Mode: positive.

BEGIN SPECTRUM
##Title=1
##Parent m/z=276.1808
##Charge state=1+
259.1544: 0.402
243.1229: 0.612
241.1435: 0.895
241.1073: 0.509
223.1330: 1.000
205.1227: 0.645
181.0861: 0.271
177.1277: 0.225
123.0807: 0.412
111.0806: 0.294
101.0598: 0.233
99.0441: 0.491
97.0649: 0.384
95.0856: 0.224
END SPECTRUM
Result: C13H26NO5+; most likely C13H22O5 as [M+NH4]+. No structure assigned. Confidence 0.97. tR 2.4 min.
Annotated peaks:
  95.0856 C7H11+
  97.0649 C6H9O+
  99.0441 C5H7O2+
  101.0598 C5H9O2+
  111.0806 C7H11O+
  123.0807 C8H11O+
  177.1277 C12H17O+ (loss of CH9NO4)
  181.0861 C10H13O3+ (loss of C3H13NO2)
  205.1227 C13H17O2+ (loss of H9NO3)
  223.1330 C13H19O3+ (loss of 2 H2O + NH3)
  241.1435 C13H21O4+ (loss of H2O + NH3)
  259.1544 C13H23O5+ (loss of NH3)

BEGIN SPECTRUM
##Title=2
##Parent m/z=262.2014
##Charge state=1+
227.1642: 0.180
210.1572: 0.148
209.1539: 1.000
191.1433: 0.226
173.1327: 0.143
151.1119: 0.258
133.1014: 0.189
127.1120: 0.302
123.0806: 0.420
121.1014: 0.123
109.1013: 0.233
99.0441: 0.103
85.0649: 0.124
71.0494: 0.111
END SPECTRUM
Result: C13H28NO4+; most likely C13H24O4 as [M+NH4]+. No structure assigned. Confidence 0.90. tR 2.6 min.
Annotated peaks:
  71.0494 C4H7O+
  85.0649 C5H9O+
  99.0441 C5H7O2+
  109.1013 C8H13+
  121.1014 C9H13+
  123.0806 C8H11O+
  127.1120 C8H15O+
  133.1014 C10H13+
  151.1119 C10H15O+
  173.1327 C13H17+ (loss of H11NO4)
  191.1433 C13H19O+ (loss of H9NO3)
  209.1539 C13H21O2+ (loss of 2 H2O + NH3)
  227.1642 C13H23O3+ (loss of H2O + NH3)

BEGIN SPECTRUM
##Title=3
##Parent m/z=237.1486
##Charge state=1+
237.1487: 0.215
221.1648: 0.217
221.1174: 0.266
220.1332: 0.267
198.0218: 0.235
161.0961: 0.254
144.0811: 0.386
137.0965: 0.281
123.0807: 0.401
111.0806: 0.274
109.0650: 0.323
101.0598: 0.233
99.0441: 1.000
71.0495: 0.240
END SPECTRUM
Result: C14H21O3+; most likely C14H20O3 as [M+H]+. No structure assigned. Confidence 0.94. tR 2.6 min.
Annotated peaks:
  71.0495 C4H7O+
  99.0441 C5H7O2+
  101.0598 C5H9O2+
  109.0650 C7H9O+
  111.0806 C7H11O+
  123.0807 C8H11O+
  137.0965 C9H13O+
  161.0961 C11H13O+ (loss of C3H8O2)
  221.1174 C13H17O3+ (loss of CH4)
  237.1487 precursor
Ranked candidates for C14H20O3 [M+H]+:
  CC(=O)C=C(C)C12OOC(C=C1C)CC2(C)C: 0.44
  5,12-dihydroxytetradeca-8,10-dien-6-yn-2-one, CCC(O)C=CC=CC#CC(O)CCC(C)=O: 0.05
  something else: 0.51

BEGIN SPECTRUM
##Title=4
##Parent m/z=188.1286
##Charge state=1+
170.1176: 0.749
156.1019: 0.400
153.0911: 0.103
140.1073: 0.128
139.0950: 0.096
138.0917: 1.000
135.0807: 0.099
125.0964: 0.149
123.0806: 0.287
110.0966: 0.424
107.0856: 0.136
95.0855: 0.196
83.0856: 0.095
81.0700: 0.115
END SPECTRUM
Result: C9H18NO3+; most likely C9H17NO3 as [M+H]+. No structure assigned. Confidence 0.76. tR 2.5 min.
Annotated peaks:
  81.0700 C6H9+
  83.0856 C6H11+
  95.0855 C7H11+ (loss of C2H7NO3)
  107.0856 C8H11+ (loss of CH7NO3)
  110.0966 C7H12N+ (loss of C2H6O3)
  123.0806 C8H11O+ (loss of CH7NO2)
  125.0964 C8H13O+ (loss of CH5NO2)
  135.0807 C9H11O+ (loss of 2 H2O + NH3)
  138.0917 C8H12NO+ (loss of CH6O2)
  140.1073 C8H14NO+ (loss of CH4O2)
  153.0911 C9H13O2+ (loss of H2O + NH3)
  156.1019 C8H14NO2+ (loss of CH4O)
  170.1176 C9H16NO2+ (loss of H2O)

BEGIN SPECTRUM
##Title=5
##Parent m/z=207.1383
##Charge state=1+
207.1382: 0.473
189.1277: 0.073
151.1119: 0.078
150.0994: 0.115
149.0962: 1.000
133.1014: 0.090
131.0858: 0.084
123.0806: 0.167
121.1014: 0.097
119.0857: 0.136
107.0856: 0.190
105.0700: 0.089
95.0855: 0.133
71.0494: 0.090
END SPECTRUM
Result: Ion formula C13H19O2+; adduct and structure open. Confidence 1.00. tR 2.4 min.
Annotated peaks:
  71.0494 C4H7O+
  95.0855 C7H11+
  105.0700 C8H9+
  107.0856 C8H11+
  119.0857 C9H11+ (loss of C4H8O2)
  121.1014 C9H13+ (loss of C4H6O2)
  123.0806 C8H11O+ (loss of C5H8O)
  131.0858 C10H11+ (loss of C3H8O2)
  133.1014 C10H13+ (loss of C3H6O2)
  149.0962 C10H13O+ (loss of C3H6O)
  151.1119 C10H15O+ (loss of C3H4O)
  189.1277 C13H17O+ (loss of H2O)
  207.1382 precursor

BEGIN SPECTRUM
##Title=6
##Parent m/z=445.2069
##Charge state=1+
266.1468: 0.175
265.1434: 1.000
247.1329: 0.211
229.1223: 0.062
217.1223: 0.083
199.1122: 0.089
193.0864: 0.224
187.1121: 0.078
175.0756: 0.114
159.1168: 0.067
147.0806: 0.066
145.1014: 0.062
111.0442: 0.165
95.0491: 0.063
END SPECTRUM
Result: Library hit: CC(C=CC1(O)C2(C)COC1(C)CC(OC1OC(CO)C(O)C(O)C1O)C2)=CC(=O)O; C21H32O10; [M+H]+. Regioisomers cannot be ruled out by MS2. tR 2.5 min.
Annotated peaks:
  95.0491 C6H7O+
  111.0442 C6H7O2+
  145.1014 C11H13+
  147.0806 C10H11O+
  159.1168 C12H15+
  175.0756 C11H11O2+
  187.1121 C13H15O+
  193.0864 C11H13O3+
  199.1122 C14H15O+
  217.1223 C14H17O2+
  229.1223 C15H17O2+
  247.1329 C15H19O3+
  265.1434 C15H21O4+

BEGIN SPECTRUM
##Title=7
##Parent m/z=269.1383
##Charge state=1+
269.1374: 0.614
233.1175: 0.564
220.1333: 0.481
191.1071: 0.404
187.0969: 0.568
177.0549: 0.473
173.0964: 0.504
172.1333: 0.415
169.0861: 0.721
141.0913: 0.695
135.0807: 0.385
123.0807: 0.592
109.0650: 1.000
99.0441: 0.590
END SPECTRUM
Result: Ion formula C14H21O5+; adduct and structure open. Confidence 0.99. tR 2.5 min.
Annotated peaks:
  99.0441 C5H7O2+
  109.0650 C7H9O+
  123.0807 C8H11O+
  135.0807 C9H11O+
  141.0913 C8H13O2+
  169.0861 C9H13O3+
  173.0964 C12H13O+ (loss of C2H8O4)
  187.0969 C9H15O4+ (loss of C5H6O)
  191.1071 C12H15O2+ (loss of C2H6O3)
  233.1175 C14H17O3+ (loss of 2 H2O)
  269.1374 precursor

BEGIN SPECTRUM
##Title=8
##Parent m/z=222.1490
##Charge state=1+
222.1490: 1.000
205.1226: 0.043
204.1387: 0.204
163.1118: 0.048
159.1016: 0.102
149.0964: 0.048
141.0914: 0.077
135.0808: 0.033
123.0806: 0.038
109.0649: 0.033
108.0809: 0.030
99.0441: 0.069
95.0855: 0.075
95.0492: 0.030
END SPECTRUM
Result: Ion formula C13H20NO2+; adduct and structure open. Confidence 0.98. tR 2.4 min.
Annotated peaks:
  95.0492 C6H7O+
  95.0855 C7H11+
  99.0441 C5H7O2+
  108.0809 C7H10N+
  109.0649 C7H9O+
  123.0806 C8H11O+ (loss of C5H9NO)
  135.0808 C9H11O+ (loss of C4H9NO)
  141.0914 C8H13O2+ (loss of C5H7N)
  149.0964 C10H13O+ (loss of C3H7NO)
  163.1118 C11H15O+ (loss of C2H5NO)
  204.1387 C13H18NO+ (loss of H2O)
  205.1226 C13H17O2+ (loss of NH3)
  222.1490 precursor

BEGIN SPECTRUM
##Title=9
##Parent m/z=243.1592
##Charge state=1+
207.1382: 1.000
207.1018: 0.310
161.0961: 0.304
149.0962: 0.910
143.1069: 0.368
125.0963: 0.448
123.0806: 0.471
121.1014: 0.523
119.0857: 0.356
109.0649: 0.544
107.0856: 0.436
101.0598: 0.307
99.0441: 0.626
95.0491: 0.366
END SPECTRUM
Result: The ion is best explained as C13H23O4+. tR 2.5 min.
Annotated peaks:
  95.0491 C6H7O+
  99.0441 C5H7O2+
  101.0598 C5H9O2+
  107.0856 C8H11+
  109.0649 C7H9O+
  119.0857 C9H11+
  121.1014 C9H13+
  123.0806 C8H11O+
  125.0963 C8H13O+
  143.1069 C8H15O2+
  149.0962 C10H13O+ (loss of C3H10O3)
  161.0961 C11H13O+ (loss of C2H10O3)
  207.1382 C13H19O2+ (loss of 2 H2O)

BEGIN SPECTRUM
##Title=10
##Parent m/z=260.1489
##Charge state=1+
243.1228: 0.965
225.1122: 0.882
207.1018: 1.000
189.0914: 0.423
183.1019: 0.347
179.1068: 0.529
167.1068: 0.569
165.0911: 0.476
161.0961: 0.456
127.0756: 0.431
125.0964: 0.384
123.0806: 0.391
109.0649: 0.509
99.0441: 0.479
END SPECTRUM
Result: C12H22NO5+; most likely C12H18O5 as [M+NH4]+. No structure assigned. Confidence 0.95. tR 2.5 min.
Annotated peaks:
  99.0441 C5H7O2+
  109.0649 C7H9O+
  123.0806 C8H11O+
  125.0964 C8H13O+
  127.0756 C7H11O2+
  161.0961 C11H13O+ (loss of CH9NO4)
  165.0911 C10H13O2+ (loss of C2H9NO3)
  167.1068 C10H15O2+ (loss of C2H7NO3)
  179.1068 C11H15O2+ (loss of CH7NO3)
  183.1019 C10H15O3+ (loss of C2H7NO2)
  189.0914 C12H13O2+ (loss of H9NO3)
  207.1018 C12H15O3+ (loss of 2 H2O + NH3)
  225.1122 C12H17O4+ (loss of H2O + NH3)
  243.1228 C12H19O5+ (loss of NH3)

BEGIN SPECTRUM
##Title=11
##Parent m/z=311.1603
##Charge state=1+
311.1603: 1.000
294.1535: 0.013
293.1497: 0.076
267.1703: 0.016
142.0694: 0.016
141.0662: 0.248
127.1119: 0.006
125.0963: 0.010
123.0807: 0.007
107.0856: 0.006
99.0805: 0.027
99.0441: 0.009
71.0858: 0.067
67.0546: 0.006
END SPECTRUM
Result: Level 4: C15H22N2O5 | [M+H]+. tR 2.6 min.
Annotated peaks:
  71.0858 C5H11+
  99.0805 C6H11O+
  125.0963 C8H13O+
  141.0662 C6H9N2O2+
  267.1703 C14H23N2O3+ (loss of CO2)
  293.1497 C15H21N2O4+ (loss of H2O)
  311.1603 precursor

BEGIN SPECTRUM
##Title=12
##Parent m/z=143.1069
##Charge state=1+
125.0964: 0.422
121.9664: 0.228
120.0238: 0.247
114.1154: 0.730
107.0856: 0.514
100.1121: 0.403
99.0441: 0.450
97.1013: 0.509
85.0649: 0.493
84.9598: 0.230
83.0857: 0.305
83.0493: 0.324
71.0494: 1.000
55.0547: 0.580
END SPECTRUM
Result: Ion formula C8H15O2+; adduct and structure open. Confidence 0.99. tR 2.6 min.
Annotated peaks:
  55.0547 C4H7+ (loss of C4H8O2)
  71.0494 C4H7O+ (loss of C4H8O)
  83.0493 C5H7O+ (loss of C3H8O)
  83.0857 C6H11+ (loss of C2H4O2)
  85.0649 C5H9O+ (loss of C3H6O)
  97.1013 C7H13+ (loss of CH2O2)
  99.0441 C5H7O2+ (loss of C3H8)
  107.0856 C8H11+ (loss of 2 H2O)
  125.0964 C8H13O+ (loss of H2O)

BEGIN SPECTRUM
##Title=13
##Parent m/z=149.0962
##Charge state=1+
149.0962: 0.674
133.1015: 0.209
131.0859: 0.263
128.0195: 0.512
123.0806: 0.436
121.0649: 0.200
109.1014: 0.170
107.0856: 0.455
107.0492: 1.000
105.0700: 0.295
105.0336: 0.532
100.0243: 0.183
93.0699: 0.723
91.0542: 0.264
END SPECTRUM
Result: Ion formula C10H13O+; adduct and structure open. Confidence 1.00. tR 2.5 min.
Annotated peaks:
  91.0542 C7H7+ (loss of C3H6O)
  93.0699 C7H9+ (loss of C3H4O)
  105.0336 C7H5O+ (loss of C3H8)
  105.0700 C8H9+ (loss of C2H4O)
  107.0492 C7H7O+ (loss of C3H6)
  107.0856 C8H11+ (loss of C2H2O)
  121.0649 C8H9O+ (loss of C2H4)
  123.0806 C8H11O+ (loss of C2H2)
  131.0859 C10H11+ (loss of H2O)
  149.0962 precursor

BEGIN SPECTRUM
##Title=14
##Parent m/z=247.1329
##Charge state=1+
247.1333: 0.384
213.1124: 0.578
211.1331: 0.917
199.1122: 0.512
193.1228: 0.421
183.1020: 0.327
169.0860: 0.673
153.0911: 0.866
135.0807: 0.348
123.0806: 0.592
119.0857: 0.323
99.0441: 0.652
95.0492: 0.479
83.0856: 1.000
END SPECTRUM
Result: Level 4: C15H19O3+. tR 2.5 min.
Annotated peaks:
  83.0856 C6H11+
  95.0492 C6H7O+
  99.0441 C5H7O2+
  119.0857 C9H11+
  123.0806 C8H11O+
  135.0807 C9H11O+
  153.0911 C9H13O2+ (loss of C6H6O)
  169.0860 C9H13O3+ (loss of C6H6)
  183.1020 C10H15O3+ (loss of C5H4)
  193.1228 C12H17O2+ (loss of C3H2O)
  199.1122 C14H15O+ (loss of CH4O2)
  247.1333 precursor

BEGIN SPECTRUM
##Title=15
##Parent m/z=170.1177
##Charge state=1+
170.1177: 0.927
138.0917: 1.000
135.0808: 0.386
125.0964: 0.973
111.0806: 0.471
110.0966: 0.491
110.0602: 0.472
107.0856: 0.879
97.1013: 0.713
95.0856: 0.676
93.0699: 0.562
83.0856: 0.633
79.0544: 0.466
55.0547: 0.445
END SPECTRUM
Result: Ion formula C9H16NO2+; adduct and structure open. Confidence 1.00. tR 2.5 min.
Annotated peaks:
  55.0547 C4H7+
  79.0544 C6H7+ (loss of C3H9NO2)
  83.0856 C6H11+ (loss of C3H5NO2)
  93.0699 C7H9+ (loss of C2H7NO2)
  95.0856 C7H11+ (loss of C2H5NO2)
  97.1013 C7H13+ (loss of C2H3NO2)
  107.0856 C8H11+ (loss of CH5NO2)
  110.0602 C6H8NO+ (loss of C3H8O)
  110.0966 C7H12N+ (loss of C2H4O2)
  111.0806 C7H11O+ (loss of C2H5NO)
  125.0964 C8H13O+ (loss of CH3NO)
  135.0808 C9H11O+ (loss of H2O + NH3)
  138.0917 C8H12NO+ (loss of CH4O)
  170.1177 precursor

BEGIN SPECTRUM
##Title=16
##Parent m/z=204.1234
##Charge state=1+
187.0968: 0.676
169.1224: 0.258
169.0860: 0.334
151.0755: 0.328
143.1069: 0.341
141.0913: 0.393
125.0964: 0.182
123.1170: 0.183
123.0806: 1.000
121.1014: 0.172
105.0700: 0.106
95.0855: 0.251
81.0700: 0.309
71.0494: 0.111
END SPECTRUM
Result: Ion formula C9H18NO4+; adduct and structure open. Confidence 1.00. tR 2.6 min.
Annotated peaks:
  71.0494 C4H7O+
  81.0700 C6H9+
  95.0855 C7H11+
  105.0700 C8H9+ (loss of CH9NO4)
  123.0806 C8H11O+ (loss of CH7NO3)
  125.0964 C8H13O+ (loss of CH5NO3)
  141.0913 C8H13O2+ (loss of CH5NO2)
  143.1069 C8H15O2+ (loss of CH3NO2)
  151.0755 C9H11O2+ (loss of 2 H2O + NH3)
  169.0860 C9H13O3+ (loss of H2O + NH3)
  187.0968 C9H15O4+ (loss of NH3)

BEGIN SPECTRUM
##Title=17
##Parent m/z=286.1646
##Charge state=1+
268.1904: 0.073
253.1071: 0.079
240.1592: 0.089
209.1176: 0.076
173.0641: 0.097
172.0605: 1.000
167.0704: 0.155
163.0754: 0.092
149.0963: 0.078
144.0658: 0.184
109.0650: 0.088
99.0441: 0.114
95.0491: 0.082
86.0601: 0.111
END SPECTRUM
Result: Ion formula C14H24NO5+; adduct and structure open. Confidence 0.94. tR 2.4 min.
Annotated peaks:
  86.0601 C4H8NO+
  95.0491 C6H7O+
  99.0441 C5H7O2+
  109.0650 C7H9O+
  144.0658 C6H10NO3+
  149.0963 C10H13O+
  167.0704 C9H11O3+
  172.0605 C7H10NO4+
  209.1176 C12H17O3+ (loss of C2H7NO2)
  240.1592 C13H22NO3+ (loss of CH2O2)

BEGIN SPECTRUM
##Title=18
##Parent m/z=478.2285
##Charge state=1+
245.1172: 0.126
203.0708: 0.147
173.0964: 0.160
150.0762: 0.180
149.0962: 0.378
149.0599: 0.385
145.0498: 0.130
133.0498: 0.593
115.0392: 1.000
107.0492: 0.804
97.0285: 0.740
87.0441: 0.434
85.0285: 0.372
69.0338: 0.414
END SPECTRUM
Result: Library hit: OC1C(OCC2OC(OC(C)CCc3ccc(O)cc3)C(O)C(O)C2O)OCC1(O)CO; C21H32O11; [M+NH4]+. Isomers are not excluded. tR 2.5 min.
Annotated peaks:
  69.0338 C4H5O+
  85.0285 C4H5O2+
  87.0441 C4H7O2+
  97.0285 C5H5O2+
  107.0492 C7H7O+
  115.0392 C5H7O3+
  133.0498 C5H9O4+
  145.0498 C6H9O4+
  149.0599 C9H9O2+
  149.0962 C10H13O+
  150.0762 C5H12NO4+
  173.0964 C12H13O+
  203.0708 C12H11O3+
  245.1172 C15H17O3+

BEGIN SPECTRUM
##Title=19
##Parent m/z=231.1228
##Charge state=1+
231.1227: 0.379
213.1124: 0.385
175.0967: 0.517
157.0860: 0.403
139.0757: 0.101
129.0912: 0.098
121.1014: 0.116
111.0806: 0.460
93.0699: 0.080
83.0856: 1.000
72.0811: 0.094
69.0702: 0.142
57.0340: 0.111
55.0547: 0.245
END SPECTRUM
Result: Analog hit: Suberyl glycine | O=C(O)CCCCCCC(O)=NCC(=O)O | [M+H]+ | delta -0.9952 | +CH -N. Likely C11H18O5, observed as [M+H]+. The scaffold is a hypothesis. tR 2.6 min.
Annotated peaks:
  55.0547 C4H7+
  69.0702 C5H9+
  83.0856 C6H11+
  93.0699 C7H9+
  111.0806 C7H11O+
  129.0912 C7H13O2+
  139.0757 C8H11O2+ (loss of C3H8O3)
  157.0860 C8H13O3+ (loss of C3H6O2)
  175.0967 C8H15O4+ (loss of C3H4O)
  213.1124 C11H17O4+ (loss of H2O)
  231.1227 precursor

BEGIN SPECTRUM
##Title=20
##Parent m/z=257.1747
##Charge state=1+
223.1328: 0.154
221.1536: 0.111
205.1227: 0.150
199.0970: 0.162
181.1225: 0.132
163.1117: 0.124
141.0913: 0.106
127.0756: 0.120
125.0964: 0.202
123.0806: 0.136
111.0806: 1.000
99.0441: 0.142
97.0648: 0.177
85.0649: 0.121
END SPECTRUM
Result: Ion formula C14H25O4+; adduct and structure open. Confidence 0.98. tR 2.5 min.
Annotated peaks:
  85.0649 C5H9O+
  97.0648 C6H9O+
  99.0441 C5H7O2+
  111.0806 C7H11O+
  123.0806 C8H11O+
  125.0964 C8H13O+
  127.0756 C7H11O2+
  141.0913 C8H13O2+
  163.1117 C11H15O+ (loss of C3H10O3)
  181.1225 C11H17O2+ (loss of C3H8O2)
  199.0970 C10H15O4+ (loss of C4H10)
  205.1227 C13H17O2+ (loss of CH8O2)
  221.1536 C14H21O2+ (loss of 2 H2O)
  223.1328 C13H19O3+ (loss of CH6O)

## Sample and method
Organism or sample type: Homo sapiens
Acquired on: Q Exactive
Study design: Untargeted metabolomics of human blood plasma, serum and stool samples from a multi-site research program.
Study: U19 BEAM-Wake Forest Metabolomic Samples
Keywords: Serum, Plasma, Fecal
